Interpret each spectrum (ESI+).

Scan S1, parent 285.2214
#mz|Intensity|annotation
105.0700|226|C8H9+
109.1015|127|C8H13+
119.0851|128|C9H11+
127.1117|148|C8H15O+
145.1008|999|C11H13+
157.1009|290|C12H13+
159.1159|178|C12H15+
169.1015|131|C13H13+
183.1178|153|C14H15+
199.1468|263|
What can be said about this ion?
Composition C20H29O+; not identified further. Estimated probability 1.00. RT 8.9 min.

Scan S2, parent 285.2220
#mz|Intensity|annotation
91.0541|166|C7H7+
105.0703|437|C8H9+
107.0840|185|
109.1025|166|
119.0864|192|C9H11+
143.0842|274|
145.1012|999|C11H13+
157.1010|225|C12H13+
183.1158|204|C14H15+
199.1478|299|C15H19+
Which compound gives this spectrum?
Composition C20H29O+; not identified further. Estimated probability 1.00. RT 8.9 min.

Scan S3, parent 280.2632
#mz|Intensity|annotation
55.0541|635|C4H7+
69.0702|305|C5H9+
81.0698|598|C6H9+
83.0854|454|C6H11+
91.0541|281|C7H7+
93.0700|274|C7H9+
95.0856|999|C7H11+
97.1011|394|C7H13+
109.1012|582|C8H13+
123.1171|273|C9H15+
What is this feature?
Composition C18H34NO+; not identified further. Likely class: Fatty Acyls. Estimated probability 1.00. RT 9.4 min.

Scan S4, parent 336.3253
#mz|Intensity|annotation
55.0541|499|C4H7+
69.0691|324|C5H9+
81.0698|566|C6H9+
83.0856|585|C6H11+
95.0855|999|C7H11+
97.1007|537|C7H13+
109.1009|577|C8H13+
123.1166|266|C9H15+
301.2879|304|C22H37+
319.2990|553|C22H39O+
Identity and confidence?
C22H42NO+; most likely C22H41NO as [M+H]+. No structure assigned. Estimated probability 0.93. RT 10.2 min.

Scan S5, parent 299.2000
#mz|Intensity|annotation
93.0702|630|C7H9+
95.0856|763|C7H11+
105.0699|724|C8H9+
119.0850|810|C9H11+
143.0850|999|C11H11+
157.1017|609|C12H13+
159.1152|712|
185.1338|845|
197.1315|540|C15H17+
199.1472|630|C15H19+
Annotation?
Composition C20H27O2+; not identified further. Estimated probability 1.00. RT 9.2 min.

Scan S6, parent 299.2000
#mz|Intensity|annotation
81.0694|999|C6H9+
91.0546|987|C7H7+
93.0706|538|C7H9+
95.0868|929|
105.0692|905|C8H9+
109.1017|748|C8H13+
131.0849|555|C10H11+
133.1021|625|C10H13+
143.0846|824|C11H11+
185.1380|642|
Which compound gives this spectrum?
Composition C20H27O2+; not identified further. Estimated probability 1.00. RT 9.8 min.
Candidates, with the chance of each: 5,6-epoxyretinoate, CC(C=CC12OC1(C)CCCC2(C)C)=CC=CC(C)=CC(=O)O as [M+H-H2O]+ (0.07); Norethindrone, C#CC1(O)CCC2C3CCC4=CC(=O)CCC4C3CCC21C as [M+H]+ (0.04); Gestronol, CC(=O)C1(O)CCC2C3CCC4=CC(=O)CCC4C3CCC21C as [M+H-H2O]+ (0.04); other (0.85)

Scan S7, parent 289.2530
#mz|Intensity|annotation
81.0696|815|C6H9+
93.0693|694|C7H9+
95.0855|999|C7H11+
105.0690|330|C8H9+
107.0854|776|C8H11+
109.1042|377|
121.1013|694|C9H13+
135.1165|384|C10H15+
173.1318|318|C13H17+
271.2445|359|
What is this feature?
Composition C20H33O+; not identified further. Estimated probability 1.00. RT 9.8 min.

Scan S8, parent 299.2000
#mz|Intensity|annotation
93.0710|597|
105.0693|999|C8H9+
109.1012|536|C8H13+
119.0850|480|C9H11+
145.1006|723|C11H13+
155.0849|559|C12H11+
157.1001|559|
159.1166|519|C12H15+
183.1163|446|C14H15+
197.1314|625|C15H17+
Which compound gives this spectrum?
Composition C20H27O2+; not identified further. Estimated probability 0.99. RT 9.1 min.

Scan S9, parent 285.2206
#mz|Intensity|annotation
105.0696|351|C8H9+
109.1011|187|C8H13+
142.0771|234|C11H10+•
143.0855|323|C11H11+
145.1004|999|C11H13+
157.1001|584|
159.1166|265|C12H15+
171.1177|217|C13H15+
199.1472|789|C15H19+
285.2222|380|C20H29O+ precursor
Which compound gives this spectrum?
Composition C20H29O+; not identified further. Estimated probability 1.00. RT 9.6 min.

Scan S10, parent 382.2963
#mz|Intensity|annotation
95.0851|359|C7H11+
105.0712|313|
107.0853|280|C8H11+
109.1015|421|C8H13+
123.1162|389|C9H15+
133.1013|335|C10H13+
147.1165|280|C11H15+
159.1168|283|C12H15+
267.2101|314|C20H27+
269.2271|999|C20H29+
What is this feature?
C22H40NO4+; most likely C22H36O4 as [M+NH4]+. No structure assigned. Likely class: Prenol lipids. Estimated probability 0.96. RT 9.1 min.

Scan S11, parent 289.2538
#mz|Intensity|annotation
81.0693|786|C6H9+
93.0690|749|C7H9+
95.0869|773|
105.0693|948|C8H9+
107.0857|999|C8H11+
121.1012|979|C9H13+
131.0849|563|C10H11+
147.1187|702|
149.1314|672|
271.2411|661|C20H31+
What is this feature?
Composition C20H33O+; not identified further. Estimated probability 1.00. RT 10.0 min.

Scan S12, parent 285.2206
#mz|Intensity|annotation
105.0698|329|C8H9+
142.0774|220|C11H10+•
143.0848|308|C11H11+
145.1009|999|C11H13+
157.1010|604|C12H13+
159.1158|311|C12H15+
169.1006|161|C13H13+
171.1168|231|C13H15+
199.1474|814|C15H19+
285.2199|467|C20H29O+ precursor
Identity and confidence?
Composition C20H29O+; not identified further. Estimated probability 1.00. RT 9.6 min.

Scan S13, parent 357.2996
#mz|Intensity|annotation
81.0705|366|C6H9+
83.0857|418|C6H11+
95.0852|976|C7H11+
97.1008|292|C7H13+
109.1013|471|C8H13+
121.1008|534|C9H13+
135.1171|494|C10H15+
247.2408|474|C18H31+
265.2516|999|C18H33O+
339.2874|428|C21H39O3+
What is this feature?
C21H40O4, seen as [M+H]+: MG 18:1. Compound class: monoacylglycerol. RT 9.9 min.

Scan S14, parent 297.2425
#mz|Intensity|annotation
81.0699|367|C6H9+
93.0706|274|C7H9+
95.0858|535|C7H11+
109.1008|350|C8H13+
121.1014|235|C9H13+
135.1169|224|C10H15+
153.1270|688|C10H17O+
169.1596|391|C11H21O+
183.1383|999|C11H19O2+
251.2363|363|C17H31O+
Identity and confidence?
Composition C18H33O3+; not identified further. Estimated probability 1.00. RT 10.0 min.

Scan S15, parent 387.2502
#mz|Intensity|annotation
81.0695|68|C6H9+
93.0688|76|
95.0858|87|C7H11+
105.0694|102|C8H9+
107.0859|73|C8H11+
109.0996|62|
145.1039|75|
327.2299|315|C20H32NaO2+
328.2331|88|
387.2492|999|C22H36NaO4+ precursor
Which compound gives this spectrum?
Composition C22H36NaO4+; not identified further. Likely class: Prenol lipids. Estimated probability 0.95. RT 9.1 min.

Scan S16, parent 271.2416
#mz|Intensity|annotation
81.0697|519|C6H9+
93.0694|467|C7H9+
95.0852|999|C7H11+
105.0697|981|C8H9+
107.0867|667|
109.1016|438|C8H13+
119.0850|760|C9H11+
147.1164|435|C11H15+
201.1628|697|C15H21+
271.2402|679|C20H31+ precursor
What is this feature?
Composition C20H31+; not identified further. Estimated probability 1.00. RT 9.2 min.

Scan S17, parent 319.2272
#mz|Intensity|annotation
93.0690|408|C7H9+
105.0701|852|C8H9+
107.0866|589|
109.1016|645|C8H13+
119.0850|646|C9H11+
131.0853|542|C10H11+
145.1004|999|C11H13+
157.1004|683|C12H13+
159.1173|394|C12H15+
199.1477|409|C15H19+
Best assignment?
C20H31O3+; most likely C20H30O3 as [M+H]+. No structure assigned. Estimated probability 0.79. RT 8.7 min.

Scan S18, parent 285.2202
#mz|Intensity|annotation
91.0531|339|
95.0856|420|C7H11+
105.0701|548|C8H9+
109.1015|999|C8H13+
119.0853|430|C9H11+
131.0848|292|C10H11+
145.1005|878|C11H13+
157.1028|406|
159.1163|686|C12H15+
199.1494|483|
Identity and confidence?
Composition C20H29O+; not identified further. Estimated probability 1.00. RT 10.0 min.

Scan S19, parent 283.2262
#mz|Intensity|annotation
67.0541|393|C5H7+
81.0702|571|C6H9+
85.0648|350|C5H9O+
93.0698|371|C7H9+
95.0859|820|C7H11+
97.0649|999|C6H9O+
109.1009|753|C8H13+
149.1324|330|C11H17+
223.2086|336|
251.2003|669|C16H27O2+
Which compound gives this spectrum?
Composition C17H31O3+; not identified further. Estimated probability 0.99. RT 10.2 min.

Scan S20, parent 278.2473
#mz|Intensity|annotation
79.0541|236|C6H7+
81.0700|846|C6H9+
93.0704|424|C7H9+
95.0859|999|C7H11+
105.0717|367|
109.1014|718|C8H13+
123.1161|348|C9H15+
149.0231|501|
149.1375|243|
261.2210|364|C18H29O+
Which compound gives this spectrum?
Composition C18H32NO+; not identified further. Estimated probability 0.97. RT 10.1 min.

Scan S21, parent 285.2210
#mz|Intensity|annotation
81.0703|659|C6H9+
93.0699|453|C7H9+
95.0849|571|C7H11+
105.0700|657|C8H9+
107.0869|647|
119.0855|719|C9H11+
145.1010|972|C11H13+
157.1005|999|C12H13+
159.1166|602|C12H15+
199.1483|628|C15H19+
What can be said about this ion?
Composition C20H29O+; not identified further. Estimated probability 1.00. RT 8.7 min.

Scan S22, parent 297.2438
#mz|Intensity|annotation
81.0695|551|C6H9+
85.0281|291|C4H5O2+
93.0694|297|C7H9+
95.0854|585|C7H11+
109.1021|291|C8H13+
135.1167|219|C10H15+
153.1262|263|
169.1587|553|C11H21O+
183.1376|999|C11H19O2+
251.2377|470|C17H31O+
Best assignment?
Composition C18H33O3+; not identified further. Estimated probability 1.00. RT 9.9 min.

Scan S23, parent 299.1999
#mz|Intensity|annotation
91.0536|751|C7H7+
93.0698|575|C7H9+
95.0859|696|C7H11+
105.0696|999|C8H9+
128.0605|577|
131.0846|781|C10H11+
145.1005|717|C11H13+
157.1007|694|C12H13+
159.1163|662|C12H15+
197.1313|777|C15H17+
Annotation?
Composition C20H27O2+; not identified further. Estimated probability 1.00. RT 9.5 min.

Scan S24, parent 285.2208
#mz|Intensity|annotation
105.0699|252|C8H9+
127.1115|147|C8H15O+
142.0775|224|C11H10+•
143.0849|243|C11H11+
145.1009|999|C11H13+
157.1006|567|C12H13+
159.1163|209|C12H15+
171.1161|246|C13H15+
199.1476|933|C15H19+
285.2199|418|C20H29O+ precursor
What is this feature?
Composition C20H29O+; not identified further. Estimated probability 1.00. RT 9.7 min.

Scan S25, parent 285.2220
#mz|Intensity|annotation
93.0702|283|C7H9+
105.0706|570|C8H9+
107.0857|279|C8H11+
109.1012|921|C8H13+
117.0696|289|C9H9+
119.0841|285|
145.1009|999|C11H13+
159.1166|465|C12H15+
180.0855|287|
199.1463|389|
What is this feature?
Composition C20H29O+; not identified further. Estimated probability 1.00. RT 10.0 min.

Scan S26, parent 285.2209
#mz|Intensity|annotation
91.0543|114|C7H7+
105.0701|166|C8H9+
127.1115|150|C8H15O+
143.0867|155|
145.1009|999|C11H13+
146.1037|135|
157.1018|213|C12H13+
159.1168|124|C12H15+
183.1175|130|C14H15+
199.1482|255|C15H19+
Identity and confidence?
Composition C20H29O+; not identified further. Estimated probability 1.00. RT 8.9 min.

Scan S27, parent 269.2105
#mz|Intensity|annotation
81.0700|637|C6H9+
85.0286|970|C4H5O2+
95.0852|999|C7H11+
97.0644|845|C6H9O+
98.9838|474|
109.1013|645|C8H13+
113.0961|353|C7H13O+
121.1006|390|C9H13+
251.1990|321|
251.2049|330|
Best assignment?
Composition C16H29O3+; not identified further. Estimated probability 0.94. RT 9.3 min.

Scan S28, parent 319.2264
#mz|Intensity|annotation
91.0544|579|C7H7+
105.0697|999|C8H9+
109.1012|656|C8H13+
119.0861|627|C9H11+
131.0853|597|C10H11+
145.1010|732|C11H13+
157.0997|467|
159.1163|761|C12H15+
199.1455|700|
301.2144|595|C20H29O2+
Identity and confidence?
C20H31O3+; most likely C20H30O3 as [M+H]+. No structure assigned. Estimated probability 0.78. RT 8.8 min.

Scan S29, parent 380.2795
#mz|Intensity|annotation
109.1010|133|C8H13+
127.1109|254|C8H15O+
131.0840|117|
145.1011|662|C11H13+
157.1008|354|C12H13+
159.1154|154|
171.1172|148|C13H15+
199.1476|614|C15H19+
285.2209|999|C20H29O+
286.2224|251|
Annotation?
C22H38NO4+; most likely C22H34O4 as [M+NH4]+. No structure assigned. Likely class: Prenol lipids. Estimated probability 0.99. RT 9.7 min.

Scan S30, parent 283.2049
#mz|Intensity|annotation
95.0848|304|C7H11+
109.1002|334|C8H13+
127.1129|257|
142.0780|304|C11H10+•
145.1011|296|C11H13+
155.0863|204|C12H11+
157.0997|388|
169.1004|397|C13H13+
197.1332|317|C15H17+
283.2067|999|C20H27O+ precursor
What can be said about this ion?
Composition C20H27O+; not identified further. Estimated probability 0.99. RT 9.5 min.

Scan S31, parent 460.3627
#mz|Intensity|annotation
81.0684|35|
95.0859|44|C7H11+
141.1285|35|
144.1012|71|C7H14NO2+
153.1300|41|
183.1387|41|C11H19O2+
236.1488|102|C10H22NO5+
279.2358|92|
299.2550|37|
460.3651|999|C25H50NO6+ precursor
Annotation?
Level 3: LDGTS 15:0 | C25H49NO6 | [M+H]+. The spectrum gives chain length, not branching or attachment site. RT 9.1 min.

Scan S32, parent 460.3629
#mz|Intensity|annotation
95.0865|48|C7H11+
100.1120|77|C6H14N+
141.1261|29|
144.1010|53|C7H14NO2+
169.1576|31|
183.1385|62|C11H19O2+
236.1481|105|C10H22NO5+
279.2310|32|
299.2606|39|
460.3635|999|C25H50NO6+ precursor
Best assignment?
Level 3: LDGTS 15:0 | C25H49NO6 | [M+H]+. RT 9.1 min.

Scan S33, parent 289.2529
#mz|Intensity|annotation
81.0697|635|C6H9+
91.0560|417|
93.0691|593|C7H9+
95.0853|673|C7H11+
105.0696|657|C8H9+
107.0854|999|C8H11+
109.1030|618|
121.1012|659|C9H13+
149.1322|417|C11H17+
271.2393|364|
What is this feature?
Composition C20H33O+; not identified further. Estimated probability 1.00. RT 9.9 min.

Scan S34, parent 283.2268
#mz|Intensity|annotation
55.0173|442|C3H3O+
81.0698|654|C6H9+
85.0649|369|C5H9O+
95.0859|836|C7H11+
97.0645|779|C6H9O+
107.0854|389|C8H11+
109.1013|999|C8H13+
113.0954|398|C7H13O+
223.2059|366|C15H27O+
251.1991|537|C16H27O2+
Which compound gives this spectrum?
Composition C17H31O3+; not identified further. Estimated probability 0.99. RT 10.2 min.

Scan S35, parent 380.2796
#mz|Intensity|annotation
127.1115|210|C8H15O+
143.0855|94|C11H11+
145.1010|523|C11H13+
157.1007|278|C12H13+
159.1162|135|C12H15+
171.1167|112|C13H15+
199.1477|532|C15H19+
200.1510|90|
285.2206|999|C20H29O+
286.2237|192|
What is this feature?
C22H38NO4+; most likely C22H34O4 as [M+NH4]+. No structure assigned. Likely class: Prenol lipids. Estimated probability 0.99. RT 9.7 min.

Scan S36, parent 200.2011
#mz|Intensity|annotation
55.0547|33|C4H7+
57.0703|52|C4H9+
74.0595|28|C3H8NO+
88.0752|219|C4H10NO+
102.0905|223|C5H12NO+
116.1072|43|C6H14NO+
125.9600|32|
131.9301|36|
149.9944|29|
200.1998|999|C12H26NO+ precursor
What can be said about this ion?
C12H26NO+; most likely C12H25NO as [M+H]+. No structure assigned. Estimated probability 0.92. RT 9.3 min.
Candidates for C12H25NO [M+H]+, with the chance of each: Dodecanamide, CCCCCCCCCCCC(N)=O (0.49); other (0.51)

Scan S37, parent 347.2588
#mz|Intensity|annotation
95.0851|651|C7H11+
105.0701|840|C8H9+
107.0854|835|C8H11+
119.0863|720|C9H11+
123.1167|875|C9H15+
133.1011|754|C10H13+
145.1000|596|
157.1005|587|C12H13+
159.1159|999|C12H15+
173.1344|668|
Annotation?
Composition C22H35O3+; not identified further. Estimated probability 0.93. RT 9.2 min.

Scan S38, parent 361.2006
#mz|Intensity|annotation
91.0551|579|C7H7+
105.0698|999|C8H9+
107.0870|444|
119.0844|491|
131.0854|527|C10H11+
133.1008|549|C10H13+
145.1002|789|C11H13+
157.1014|588|C12H13+
243.1388|441|C16H19O2+
259.1696|828|C17H23O2+
What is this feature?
Composition C21H29O5+; not identified further. Estimated probability 1.00. RT 8.9 min.

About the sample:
Sample origin: Dictyotales
Acquired on: UHPLC-ESI-MS qTof
Preparation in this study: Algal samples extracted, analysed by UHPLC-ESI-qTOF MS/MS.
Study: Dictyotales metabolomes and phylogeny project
